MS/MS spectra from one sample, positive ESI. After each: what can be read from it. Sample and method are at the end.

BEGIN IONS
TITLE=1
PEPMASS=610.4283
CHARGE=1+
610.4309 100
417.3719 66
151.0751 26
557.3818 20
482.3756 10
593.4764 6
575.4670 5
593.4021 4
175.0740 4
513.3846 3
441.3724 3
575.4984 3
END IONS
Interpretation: Ion C34H60NO8+, likely [M+NH4]+ of C34H56O8; structure open. Class: Prenol lipids. Estimated probability 0.98. Observed at 3.0 min.
Fragment ions: 151.0751 = C9H11O2+ | 417.3719 = C28H49O2+ | 441.3724 = C30H49O2+ | 482.3756 = C32H50O3+• | 557.3818 = C34H53O6+ | 593.4021 = C34H57O8+ | 610.4309 = C34H60NO8+ (precursor)
Possible structures for C34H56O8 [M+NH4]+ (probability): Cc1c(OC2OC(C(=O)O)C(O)C(O)C2O)cc2c(c1C)OC(C)(CCCC(C)CCCC(C)CCCC(C)C)CC2 (in silico) 0.19 | other 0.81

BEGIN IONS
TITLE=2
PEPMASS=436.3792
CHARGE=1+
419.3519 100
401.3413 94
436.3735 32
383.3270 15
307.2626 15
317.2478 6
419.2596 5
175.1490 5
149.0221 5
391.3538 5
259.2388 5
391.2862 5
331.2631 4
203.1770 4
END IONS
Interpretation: Composition C27H50NO3+; not identified further. Class: Steroids and steroid derivatives. Estimated probability 1.00. Observed at 3.1 min.
Fragment ions: 175.1490 = C13H19+ | 307.2626 = C20H35O2+ | 401.3413 = C27H45O2+ | 419.3519 = C27H47O3+ | 436.3735 = C27H50NO3+ (precursor)

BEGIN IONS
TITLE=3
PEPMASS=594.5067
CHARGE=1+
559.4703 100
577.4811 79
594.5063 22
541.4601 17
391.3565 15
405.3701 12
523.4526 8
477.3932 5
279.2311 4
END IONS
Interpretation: Ion C36H68NO5+, likely [M+NH4]+ of C36H64O5; structure open. Estimated probability 0.88. Observed at 3.1 min.
Fragment ions: 279.2311 = C18H31O2+ | 391.3565 = C26H47O2+ | 405.3701 = C27H49O2+ | 477.3932 = C30H53O4+ | 523.4526 = C36H59O2+ | 541.4601 = C36H61O3+ | 559.4703 = C36H63O4+ | 577.4811 = C36H65O5+ | 594.5063 = C36H68NO5+ (precursor)

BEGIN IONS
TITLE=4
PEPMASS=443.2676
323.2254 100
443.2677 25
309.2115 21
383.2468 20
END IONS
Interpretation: No confident match or formula. Observed at 3.1 min.

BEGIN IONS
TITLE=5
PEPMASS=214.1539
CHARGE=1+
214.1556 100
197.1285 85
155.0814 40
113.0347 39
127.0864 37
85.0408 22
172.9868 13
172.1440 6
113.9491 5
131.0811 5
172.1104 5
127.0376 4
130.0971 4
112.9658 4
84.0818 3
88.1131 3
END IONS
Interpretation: Tentative composition C10H20N3O2+. Estimated probability 0.74. Observed at 3.3 min.
Fragment ions: 84.0818 = C5H10N+ | 85.0408 = C3H5N2O+ | 88.1131 = C5H14N+ | 113.0347 = C4H5N2O2+ | 127.0864 = C6H11N2O+ | 130.0971 = C5H12N3O+ | 131.0811 = C5H11N2O2+ | 155.0814 = C7H11N2O2+ | 172.1440 = C8H18N3O+ | 197.1285 = C10H17N2O2+ | 214.1556 = C10H20N3O2+ (precursor)

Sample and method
Organism or sample type: Homo sapiens
Method: positive mode
Material: postmortem serum
Clinical group: Sudden Infant Death Syndrome
Title: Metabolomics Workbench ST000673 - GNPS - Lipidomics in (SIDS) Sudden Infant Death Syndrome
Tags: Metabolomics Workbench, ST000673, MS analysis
